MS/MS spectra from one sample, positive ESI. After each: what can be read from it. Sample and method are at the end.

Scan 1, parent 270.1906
mz = 253.1645 | i = 53 | assignment = C11H25O6+
mz = 248.0806 | i = 11
mz = 248.0229 | i = 7
mz = 242.1972 | i = 14
mz = 157.1088 | i = 12
mz = 156.0766 | i = 7
mz = 152.0708 | i = 12
mz = 147.1019 | i = 27 | assignment = C7H15O3+
mz = 144.1014 | i = 7
mz = 143.1185 | i = 7
mz = 136.0756 | i = 15
mz = 133.0859 | i = 44 | assignment = C6H13O3+
mz = 130.0864 | i = 10
mz = 129.1023 | i = 17
mz = 126.0914 | i = 9
mz = 124.0757 | i = 28
mz = 120.0808 | i = 10
mz = 116.0708 | i = 8
mz = 110.0713 | i = 23
mz = 103.0753 | i = 100 | assignment = C5H11O2+
mz = 96.0807 | i = 13
mz = 89.0597 | i = 67 | assignment = C4H9O2+
mz = 86.0965 | i = 65
mz = 84.0808 | i = 27
mz = 72.0810 | i = 30
mz = 70.0654 | i = 46
mz = 60.0448 | i = 8
mz = 59.0496 | i = 78 | assignment = C3H7O+
Call: The ion is C11H28NO6+. Class: Organooxygen compounds. Retention 2.0 min.

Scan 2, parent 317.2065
mz = 317.2069 | i = 8 | assignment = C15H29N2O5+ (precursor)
mz = 271.2011 | i = 7 | assignment = C14H27N2O3+
mz = 219.1342 | i = 2
mz = 201.1233 | i = 5 | assignment = C9H17N2O3+
mz = 187.1076 | i = 6 | assignment = C8H15N2O3+
mz = 173.1284 | i = 20 | assignment = C8H17N2O2+
mz = 159.1120 | i = 20 | assignment = C7H15N2O2+
mz = 158.1176 | i = 100 | assignment = C8H16NO2+
mz = 132.1019 | i = 3
mz = 129.1022 | i = 8 | assignment = C6H13N2O+
mz = 116.0706 | i = 4 | assignment = C5H10NO2+
mz = 112.1120 | i = 22 | assignment = C7H14N+
mz = 102.0913 | i = 4 | assignment = C5H12NO+
mz = 102.0549 | i = 2
mz = 87.0553 | i = 3
mz = 86.0965 | i = 20 | assignment = C5H12N+
mz = 84.0808 | i = 5 | assignment = C5H10N+
mz = 72.0810 | i = 12 | assignment = C4H10N+
mz = 70.0654 | i = 4 | assignment = C4H8N+
mz = 60.0448 | i = 3
mz = 56.0499 | i = 3
Call: C15H29N2O5+; most likely C15H28N2O5 as [M+H]+. No structure assigned. Class: Carboxylic acids and derivatives. Retention 2.0 min.

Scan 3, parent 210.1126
mz = 210.1123 | i = 85 | assignment = C11H16NO3+ (precursor)
mz = 192.1017 | i = 22 | assignment = C11H14NO2+
mz = 186.9646 | i = 33
mz = 175.1192 | i = 28
mz = 164.1070 | i = 73 | assignment = C10H14NO+
mz = 151.0753 | i = 100 | assignment = C9H11O2+
mz = 150.0912 | i = 13 | assignment = C9H12NO+
mz = 146.0963 | i = 14 | assignment = C10H12N+
mz = 138.0910 | i = 11 | assignment = C8H12NO+
mz = 136.0757 | i = 28 | assignment = C8H10NO+
mz = 129.1022 | i = 14
mz = 124.0756 | i = 14 | assignment = C7H10NO+
mz = 120.0807 | i = 74 | assignment = C8H10N+
mz = 119.0492 | i = 11 | assignment = C8H7O+
mz = 118.0322 | i = 13
mz = 112.0869 | i = 13
mz = 96.0443 | i = 24 | assignment = C5H6NO+
mz = 86.0965 | i = 64 | assignment = C5H12N+
mz = 84.9598 | i = 11
mz = 84.0809 | i = 62 | assignment = C5H10N+
mz = 84.0444 | i = 12 | assignment = C4H6NO+
mz = 82.0653 | i = 12 | assignment = C5H8N+
mz = 72.0811 | i = 26 | assignment = C4H10N+
mz = 70.0654 | i = 67 | assignment = C4H8N+
mz = 69.0702 | i = 22 | assignment = C5H9+
mz = 59.0496 | i = 11 | assignment = C3H7O+
mz = 56.9651 | i = 16
mz = 56.0500 | i = 14 | assignment = C3H6N+
Call: C11H16NO3+; most likely C11H15NO3 as [M+H]+. No structure assigned. Retention 2.0 min.

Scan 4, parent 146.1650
mz = 146.1651 | i = 12 | assignment = C7H20N3+ (precursor)
mz = 129.1385 | i = 15 | assignment = C7H17N2+
mz = 112.1120 | i = 30
mz = 86.0964 | i = 3
mz = 84.0808 | i = 5
mz = 75.0918 | i = 8 | assignment = C3H11N2+
mz = 73.0843 | i = 3
mz = 72.0810 | i = 100 | assignment = C4H10N+
mz = 58.0655 | i = 5 | assignment = C3H8N+
Call: Level 2: spermidine | C7H19N3 | [M+H]+ | NCCCCNCCCN. Compound class: Organonitrogen compounds. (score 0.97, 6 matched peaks). Retention 2.1 min.

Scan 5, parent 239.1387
mz = 239.1391 | i = 21 | assignment = C12H19N2O3+ (precursor)
mz = 222.1319 | i = 6
mz = 221.1285 | i = 100 | assignment = C12H17N2O2+
mz = 216.0317 | i = 8
mz = 211.1439 | i = 3
mz = 198.0208 | i = 7
mz = 197.1283 | i = 11 | assignment = C10H17N2O2+
mz = 193.1338 | i = 4 | assignment = C11H17N2O+
mz = 193.0157 | i = 4
mz = 188.0704 | i = 4
mz = 175.1229 | i = 43 | assignment = C11H15N2+
mz = 148.1120 | i = 3
mz = 134.0964 | i = 27 | assignment = C9H12N+
mz = 133.0857 | i = 17
mz = 130.0862 | i = 4 | assignment = C6H12NO2+
mz = 130.0651 | i = 11 | assignment = C9H8N+
mz = 129.1021 | i = 5 | assignment = C6H13N2O+
mz = 127.0390 | i = 4
mz = 120.0807 | i = 10 | assignment = C8H10N+
mz = 119.0603 | i = 4 | assignment = C7H7N2+
mz = 89.0597 | i = 44
mz = 86.0965 | i = 8 | assignment = C5H12N+
mz = 84.0808 | i = 22 | assignment = C5H10N+
mz = 82.0652 | i = 4 | assignment = C5H8N+
mz = 81.0336 | i = 5 | assignment = C5H5O+
mz = 72.0810 | i = 5 | assignment = C4H10N+
mz = 70.0654 | i = 7 | assignment = C4H8N+
mz = 69.0337 | i = 5 | assignment = C4H5O+
Call: C12H19N2O3+; most likely C12H18N2O3 as [M+H]+. No structure assigned. Class: Carboxylic acids and derivatives. Retention 2.1 min.

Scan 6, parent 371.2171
mz = 371.2170 | i = 17 | assignment = C18H31N2O6+ (precursor)
mz = 353.2070 | i = 26 | assignment = C18H29N2O5+
mz = 335.1960 | i = 6 | assignment = C18H27N2O4+
mz = 324.1991 | i = 9
mz = 323.1960 | i = 100 | assignment = C17H27N2O4+
mz = 305.1850 | i = 8 | assignment = C17H25N2O3+
mz = 277.1902 | i = 13 | assignment = C16H25N2O2+
mz = 258.1329 | i = 6 | assignment = C12H20NO5+
mz = 212.1279 | i = 32 | assignment = C11H18NO3+
mz = 210.1123 | i = 33 | assignment = C11H16NO3+
mz = 196.1330 | i = 41 | assignment = C11H18NO2+
mz = 194.1174 | i = 17 | assignment = C11H16NO2+
mz = 186.1123 | i = 10 | assignment = C9H16NO3+
mz = 168.1018 | i = 15 | assignment = C9H14NO2+
mz = 164.1069 | i = 92 | assignment = C10H14NO+
mz = 140.1069 | i = 7 | assignment = C8H14NO+
mz = 138.0548 | i = 10 | assignment = C7H8NO2+
mz = 135.0802 | i = 13 | assignment = C9H11O+
mz = 133.0858 | i = 11 | assignment = C6H13O3+
mz = 116.0705 | i = 9 | assignment = C5H10NO2+
mz = 108.0442 | i = 11 | assignment = C6H6NO+
mz = 103.0388 | i = 8 | assignment = C4H7O3+
mz = 96.0443 | i = 9 | assignment = C5H6NO+
mz = 89.0596 | i = 19 | assignment = C4H9O2+
mz = 86.0964 | i = 34 | assignment = C5H12N+
mz = 81.0336 | i = 22 | assignment = C5H5O+
mz = 72.0810 | i = 10 | assignment = C4H10N+
mz = 70.0654 | i = 8 | assignment = C4H8N+
Call: Ion formula probably C18H31N2O6+. Retention 2.2 min.

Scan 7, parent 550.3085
mz = 447.3451 | i = 2
mz = 372.2312 | i = 3
mz = 371.2277 | i = 34 | assignment = C16H35O9+
mz = 327.2000 | i = 2
mz = 323.1969 | i = 2
mz = 283.1746 | i = 3
mz = 221.1390 | i = 2
mz = 215.1390 | i = 4
mz = 203.1026 | i = 3
mz = 187.1077 | i = 2
mz = 177.1122 | i = 20 | assignment = C8H17O4+
mz = 136.0758 | i = 3
mz = 133.0859 | i = 62 | assignment = C6H13O3+
mz = 129.1022 | i = 3
mz = 120.0810 | i = 3
mz = 90.0631 | i = 2
mz = 89.0597 | i = 100 | assignment = C4H9O2+
mz = 87.0441 | i = 4
mz = 86.0965 | i = 8
mz = 84.0808 | i = 3
mz = 84.0445 | i = 2
mz = 72.0810 | i = 3
mz = 70.0654 | i = 14
Call: C22H48NO14+; most likely C22H44O14 as [M+NH4]+. No structure assigned. Class: Organooxygen compounds. Retention 2.3 min.
Candidates for C22H44O14 [M+NH4]+, with the chance of each: OCCOCCOCCOCCOCCOCCOCCOCCOC1OC(CO)C(O)C(O)C1O (in silico), p=0.20; none of these, p=0.80

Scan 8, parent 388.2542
mz = 371.2274 | i = 14 | assignment = C16H35O9+
mz = 221.1384 | i = 2
mz = 177.1120 | i = 15 | assignment = C8H17O4+
mz = 133.0858 | i = 55 | assignment = C6H13O3+
mz = 89.0596 | i = 100 | assignment = C4H9O2+
mz = 87.0440 | i = 4
Call: Octaethylene glycol, OCCOCCOCCOCCOCCOCCOCCOCCO; C16H34O9, [M+NH4]+. No standard was run. Class: Organooxygen compounds. Retention 2.4 min.
Candidates for C16H34O9 [M+NH4]+, with the chance of each: Octaethylene glycol, OCCOCCOCCOCCOCCOCCOCCOCCO, p=0.90; none of these, p=0.10

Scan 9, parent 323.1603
mz = 306.1324 | i = 2
mz = 210.1124 | i = 3
mz = 182.0811 | i = 2
mz = 181.0969 | i = 3
mz = 177.1021 | i = 3
mz = 166.0862 | i = 4
mz = 164.1069 | i = 13 | assignment = C10H14NO+
mz = 164.0706 | i = 2
mz = 138.0911 | i = 2
mz = 136.0755 | i = 2
mz = 135.0803 | i = 3
mz = 130.1225 | i = 3
mz = 129.1021 | i = 8 | assignment = C6H13N2O+
mz = 125.0790 | i = 4
mz = 124.0756 | i = 100 | assignment = C7H10NO+
mz = 120.0807 | i = 9 | assignment = C8H10N+
mz = 108.0443 | i = 2
mz = 96.0807 | i = 2
mz = 86.0964 | i = 12 | assignment = C5H12N+
mz = 84.0808 | i = 4 | assignment = C5H10N+
mz = 81.0335 | i = 2
mz = 72.0810 | i = 13 | assignment = C4H10N+
mz = 70.0654 | i = 4 | assignment = C4H8N+
Call: Ion formula probably C16H23N2O5+. Retention 2.4 min.

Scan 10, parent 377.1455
mz = 377.1454 | i = 87 | assignment = C17H21N4O6+ (precursor)
mz = 359.1344 | i = 5 | assignment = C17H19N4O5+
mz = 244.0914 | i = 6
mz = 243.0874 | i = 100
mz = 216.0768 | i = 6 | assignment = C11H10N3O2+
mz = 200.0819 | i = 4 | assignment = C11H10N3O+
mz = 172.0868 | i = 9 | assignment = C10H10N3+
mz = 120.0807 | i = 2
mz = 117.0546 | i = 2 | assignment = C5H9O3+
mz = 116.0705 | i = 2
mz = 99.0440 | i = 9 | assignment = C5H7O2+
mz = 86.0965 | i = 5
mz = 81.0336 | i = 4 | assignment = C5H5O+
mz = 75.0443 | i = 3 | assignment = C3H7O2+
mz = 73.0287 | i = 2 | assignment = C3H5O2+
mz = 71.0494 | i = 4 | assignment = C4H7O+
mz = 71.0130 | i = 3 | assignment = C3H3O2+
mz = 70.0654 | i = 3
mz = 69.0338 | i = 12 | assignment = C4H5O+
mz = 61.0288 | i = 3 | assignment = C2H5O2+
mz = 57.0339 | i = 7 | assignment = C3H5O+
Call: Level 2: Riboflavin | C17H20N4O6 | [M+H]+ | Cc1cc2nc3c(O)nc(=O)nc-3n(CC(O)C(O)C(O)CO)c2cc1C. Class: Organoheterocyclic compounds / Pteridines and derivatives. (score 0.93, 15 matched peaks). Retention 2.4 min.

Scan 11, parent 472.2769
mz = 300.1914 | i = 3
mz = 286.1754 | i = 7 | assignment = C13H24N3O4+
mz = 270.1451 | i = 2
mz = 231.1340 | i = 4
mz = 203.1025 | i = 3
mz = 200.1394 | i = 3
mz = 187.1076 | i = 25 | assignment = C8H15N2O3+
mz = 175.1192 | i = 3
mz = 174.0956 | i = 3
mz = 173.0920 | i = 100 | assignment = C7H13N2O3+
mz = 159.1128 | i = 26 | assignment = C7H15N2O2+
mz = 157.1336 | i = 2
mz = 155.0815 | i = 3
mz = 143.1179 | i = 2
mz = 129.1021 | i = 5 | assignment = C6H13N2O+
mz = 127.0865 | i = 5 | assignment = C6H11N2O+
mz = 120.0806 | i = 3
mz = 116.0705 | i = 3
mz = 110.0712 | i = 2
mz = 101.0709 | i = 6 | assignment = C4H9N2O+
mz = 89.0597 | i = 3
mz = 87.0553 | i = 3
mz = 86.0965 | i = 49 | assignment = C5H12N+
mz = 84.0808 | i = 5 | assignment = C5H10N+
mz = 84.0444 | i = 5 | assignment = C4H6NO+
mz = 72.0810 | i = 10 | assignment = C4H10N+
mz = 70.0654 | i = 56 | assignment = C4H8N+
mz = 60.0447 | i = 3
Call: C21H38N5O7+; most likely C21H37N5O7 as [M+H]+. No structure assigned. Retention 2.5 min.

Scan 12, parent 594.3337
mz = 415.2538 | i = 18 | assignment = C18H39O10+
mz = 221.1385 | i = 3
mz = 177.1121 | i = 16 | assignment = C8H17O4+
mz = 133.0859 | i = 63 | assignment = C6H13O3+
mz = 131.0702 | i = 2
mz = 89.0597 | i = 100 | assignment = C4H9O2+
mz = 87.0441 | i = 5 | assignment = C4H7O2+
mz = 86.0965 | i = 2
Call: C24H52NO15+; most likely C24H48O15 as [M+NH4]+. No structure assigned. Class: Organooxygen compounds. Retention 2.5 min.
Candidates for C24H48O15 [M+NH4]+, with the chance of each: OCCOCCOCCOCCOCCOCCOCCOCCOCCOC1OC(CO)C(O)C(O)C1O (in silico), p=0.21; none of these, p=0.79

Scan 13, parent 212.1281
mz = 212.1285 | i = 14 | assignment = C11H18NO3+ (precursor)
mz = 194.1174 | i = 6 | assignment = C11H16NO2+
mz = 176.1070 | i = 4 | assignment = C11H14NO+
mz = 166.1226 | i = 5 | assignment = C10H16NO+
mz = 138.0913 | i = 16 | assignment = C8H12NO+
mz = 136.0756 | i = 2
mz = 129.1021 | i = 3
mz = 126.0912 | i = 6 | assignment = C7H12NO+
mz = 125.0790 | i = 4
mz = 124.0756 | i = 100 | assignment = C7H10NO+
mz = 98.0600 | i = 2
mz = 87.0441 | i = 3
mz = 86.0964 | i = 9 | assignment = C5H12N+
mz = 84.0808 | i = 3
mz = 70.0654 | i = 6 | assignment = C4H8N+
Call: The ion is C11H18NO3+. Retention 2.5 min.

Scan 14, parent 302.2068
mz = 286.1261 | i = 2
mz = 285.1226 | i = 25
mz = 257.1280 | i = 5
mz = 189.1232 | i = 3
mz = 172.0754 | i = 4
mz = 171.1127 | i = 18 | assignment = C8H15N2O2+
mz = 171.0763 | i = 3
mz = 170.0599 | i = 15
mz = 160.0952 | i = 3
mz = 159.0916 | i = 54 | assignment = C10H11N2+
mz = 144.1382 | i = 4
mz = 144.1210 | i = 3
mz = 144.1018 | i = 18 | assignment = C7H14NO2+
mz = 144.0809 | i = 9 | assignment = C10H10N+
mz = 143.1178 | i = 100 | assignment = C7H15N2O+
mz = 132.1017 | i = 15 | assignment = C6H14NO2+
mz = 132.0807 | i = 13 | assignment = C9H10N+
mz = 130.0650 | i = 7 | assignment = C9H8N+
mz = 129.1021 | i = 3
mz = 116.0705 | i = 13 | assignment = C5H10NO2+
mz = 114.0549 | i = 12 | assignment = C5H8NO2+
mz = 87.0997 | i = 2
mz = 86.0964 | i = 83 | assignment = C5H12N+
mz = 84.0808 | i = 5 | assignment = C5H10N+
mz = 75.0555 | i = 15 | assignment = C2H7N2O+
mz = 72.0810 | i = 4 | assignment = C4H10N+
mz = 70.0654 | i = 16 | assignment = C4H8N+
mz = 69.0701 | i = 4 | assignment = C5H9+
Call: C14H28N3O4+; most likely C14H27N3O4 as [M+H]+. No structure assigned. Retention 2.5 min.

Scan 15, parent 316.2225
mz = 203.1391 | i = 2
mz = 185.1285 | i = 24 | assignment = C9H17N2O2+
mz = 158.1370 | i = 3
mz = 158.1175 | i = 5 | assignment = C8H16NO2+
mz = 157.1336 | i = 91 | assignment = C8H17N2O+
mz = 132.1019 | i = 7 | assignment = C6H14NO2+
mz = 129.1021 | i = 2
mz = 120.0806 | i = 2
mz = 87.0996 | i = 2
mz = 86.0965 | i = 100 | assignment = C5H12N+
mz = 84.0808 | i = 3
mz = 72.0810 | i = 4 | assignment = C4H10N+
mz = 70.0654 | i = 3
mz = 69.0701 | i = 2
Call: C15H30N3O4+; most likely C15H29N3O4 as [M+H]+. No structure assigned. Retention 2.6 min.
Candidates for C15H29N3O4 [M+H]+, with the chance of each: Ala-Ile-Ile, CCC(C)C(NC(=O)C(NC(=O)C(C)N)C(C)CC)C(=O)O, p=0.08; Ala-Ile-Leu, CCC(C)C(NC(=O)C(C)N)C(=O)NC(CC(C)C)C(=O)O, p=0.06; Ala-Leu-Ile, CCC(C)C(NC(=O)C(CC(C)C)NC(=O)C(C)N)C(=O)O, p=0.05; Ala-Leu-Leu, CC(C)CC(NC(=O)C(CC(C)C)NC(=O)C(C)N)C(=O)O, p=0.03; none of these, p=0.78

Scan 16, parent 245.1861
mz = 245.1860 | i = 5 | assignment = C12H25N2O3+ (precursor)
mz = 199.1805 | i = 2
mz = 146.1176 | i = 11 | assignment = C7H16NO2+
mz = 132.1019 | i = 7 | assignment = C6H14NO2+
mz = 129.1022 | i = 3
mz = 87.0998 | i = 3
mz = 86.0965 | i = 100 | assignment = C5H12N+
mz = 84.0809 | i = 5 | assignment = C5H10N+
mz = 72.0811 | i = 21 | assignment = C4H10N+
mz = 70.0654 | i = 2
mz = 69.0702 | i = 2
Call: C12H25N2O3+; most likely C12H24N2O3 as [M+H]+. No structure assigned. Class: Carboxylic acids and derivatives. Retention 2.6 min.

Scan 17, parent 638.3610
mz = 459.2801 | i = 12 | assignment = C20H43O11+
mz = 447.3474 | i = 2
mz = 221.1390 | i = 3
mz = 213.1234 | i = 5
mz = 201.1237 | i = 3
mz = 177.1122 | i = 18 | assignment = C8H17O4+
mz = 136.0757 | i = 5
mz = 133.0859 | i = 64 | assignment = C6H13O3+
mz = 131.0702 | i = 4
mz = 129.1024 | i = 2
mz = 120.0808 | i = 6
mz = 90.0631 | i = 2
mz = 89.0598 | i = 100 | assignment = C4H9O2+
mz = 87.0441 | i = 7 | assignment = C4H7O2+
mz = 86.0965 | i = 10
mz = 84.0808 | i = 3
mz = 72.0810 | i = 3
mz = 70.0654 | i = 6
Call: C26H56NO16+; most likely C26H52O16 as [M+NH4]+. No structure assigned. Class: Organooxygen compounds. Retention 2.6 min.
Candidates for C26H52O16 [M+NH4]+, with the chance of each: OCCOCCOCCOCCOCCOCCOCCOCCOCCOCCOC1OC(CO)C(O)C(O)C1O (in silico), p=0.18; OCCOCCOCCOCCOCCOCCOCCOCCOCCOCCOCC1OC(O)C(O)C(O)C1O, p=0.04; none of these, p=0.78

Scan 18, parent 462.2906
mz = 396.1913 | i = 5
mz = 371.2278 | i = 4 | assignment = C16H35O9+
mz = 343.1633 | i = 4
mz = 327.2014 | i = 6 | assignment = C14H31O8+
mz = 301.1516 | i = 6
mz = 283.1746 | i = 4
mz = 279.1335 | i = 9
mz = 270.1308 | i = 6
mz = 247.1108 | i = 6
mz = 230.1390 | i = 5 | assignment = C11H20NO4+
mz = 229.1549 | i = 4
mz = 217.0819 | i = 6
mz = 189.0871 | i = 4
mz = 188.0695 | i = 7
mz = 177.1122 | i = 15 | assignment = C8H17O4+
mz = 175.0967 | i = 14 | assignment = C8H15O4+
mz = 164.1073 | i = 4 | assignment = C10H14NO+
mz = 163.0966 | i = 4
mz = 133.0859 | i = 61 | assignment = C6H13O3+
mz = 131.0703 | i = 24 | assignment = C6H11O3+
mz = 103.0753 | i = 8 | assignment = C5H11O2+
mz = 89.0597 | i = 100 | assignment = C4H9O2+
mz = 87.0441 | i = 79 | assignment = C4H7O2+
mz = 86.0965 | i = 39
mz = 84.0809 | i = 5
mz = 72.0811 | i = 6
mz = 70.0654 | i = 29
mz = 59.0496 | i = 9 | assignment = C3H7O+
Call: The ion is C19H44NO11+. Retention 2.7 min.

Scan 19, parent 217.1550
mz = 217.1541 | i = 2 | assignment = C10H21N2O3+ (precursor)
mz = 173.0810 | i = 8
mz = 171.1128 | i = 5 | assignment = C8H15N2O2+
mz = 160.1333 | i = 32 | assignment = C8H18NO2+
mz = 155.0703 | i = 10
mz = 144.1216 | i = 3
mz = 143.1180 | i = 77 | assignment = C7H15N2O+
mz = 129.1022 | i = 3
mz = 129.0547 | i = 2
mz = 120.0806 | i = 3
mz = 114.0914 | i = 4
mz = 111.0441 | i = 6 | assignment = C6H7O2+
mz = 87.0998 | i = 3
mz = 86.0965 | i = 100 | assignment = C5H12N+
mz = 84.0809 | i = 7 | assignment = C5H10N+
mz = 72.0810 | i = 4 | assignment = C4H10N+
mz = 70.0654 | i = 3
Call: C10H21N2O3+; most likely C10H20N2O3 as [M+H]+. No structure assigned. Class: Carboxylic acids and derivatives. Retention 2.7 min.

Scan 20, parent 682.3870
mz = 503.3057 | i = 5 | assignment = C22H47O12+
mz = 447.3481 | i = 3
mz = 249.1172 | i = 2
mz = 227.1133 | i = 2
mz = 221.1396 | i = 3
mz = 201.1234 | i = 4
mz = 177.1122 | i = 17 | assignment = C8H17O4+
mz = 136.0759 | i = 4
mz = 133.0859 | i = 63 | assignment = C6H13O3+
mz = 131.0705 | i = 4
mz = 129.1022 | i = 5
mz = 120.0806 | i = 4
mz = 110.0713 | i = 5
mz = 107.0703 | i = 2
mz = 89.0597 | i = 100 | assignment = C4H9O2+
mz = 87.0441 | i = 9 | assignment = C4H7O2+
mz = 86.0965 | i = 12
mz = 84.0809 | i = 5
mz = 72.0811 | i = 4
mz = 70.0654 | i = 7
Call: C28H60NO17+; most likely C28H56O17 as [M+NH4]+. No structure assigned. Class: Organooxygen compounds. Retention 2.7 min.
Candidates for C28H56O17 [M+NH4]+, with the chance of each: OCCOCCOCCOCCOCCOCCOCCOCCOCCOCCOCCOC1OC(CO)C(O)C(O)C1O (in silico), p=0.16; none of these, p=0.84

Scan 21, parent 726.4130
mz = 547.3325 | i = 4 | assignment = C24H51O13+
mz = 447.3466 | i = 3
mz = 221.1388 | i = 3
mz = 182.0813 | i = 3
mz = 177.1121 | i = 17 | assignment = C8H17O4+
mz = 175.0967 | i = 2
mz = 133.0859 | i = 61 | assignment = C6H13O3+
mz = 131.0703 | i = 4 | assignment = C6H11O3+
mz = 107.0703 | i = 2
mz = 89.0597 | i = 100 | assignment = C4H9O2+
mz = 87.0441 | i = 11 | assignment = C4H7O2+
mz = 86.0965 | i = 4
mz = 70.0654 | i = 3
Call: C30H64NO18+; most likely C30H60O18 as [M+NH4]+. No structure assigned. Class: Organooxygen compounds. Retention 2.8 min.
Candidates for C30H60O18 [M+NH4]+, with the chance of each: OCCOCCOCCOCCOCCOCCOCCOCCOCCOCCOCCOCCOC1OC(CO)C(O)C(O)C1O (in silico), p=0.18; none of these, p=0.82

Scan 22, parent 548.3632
mz = 548.3632 | i = 3 | assignment = C24H54NO12+ (precursor)
mz = 503.3058 | i = 5 | assignment = C22H47O12+
mz = 221.1386 | i = 3
mz = 177.1121 | i = 19 | assignment = C8H17O4+
mz = 175.0965 | i = 2
mz = 134.0892 | i = 3
mz = 133.0859 | i = 68 | assignment = C6H13O3+
mz = 131.0703 | i = 3
mz = 90.0630 | i = 2
mz = 89.0597 | i = 100 | assignment = C4H9O2+
mz = 87.0441 | i = 9 | assignment = C4H7O2+
mz = 86.0965 | i = 2
Call: C24H54NO12+; most likely C24H50O12 as [M+NH4]+. No structure assigned. Class: Organooxygen compounds. Retention 2.8 min.
Candidates for C24H50O12 [M+NH4]+, with the chance of each: CCOCCOCCOCCOCCOCCOCCOCCOCCOCCOCCOCCO (in silico), p=0.13; none of these, p=0.87

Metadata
Source: Homo sapiens
MS platform: Q Exactive
Study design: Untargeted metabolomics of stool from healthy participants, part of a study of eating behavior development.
Material: stool
Method: C18 RP-UHPLC, Q Exactive, positive mode
Extract: ethanol-water (9:1)
Clinical group: healthy
Title: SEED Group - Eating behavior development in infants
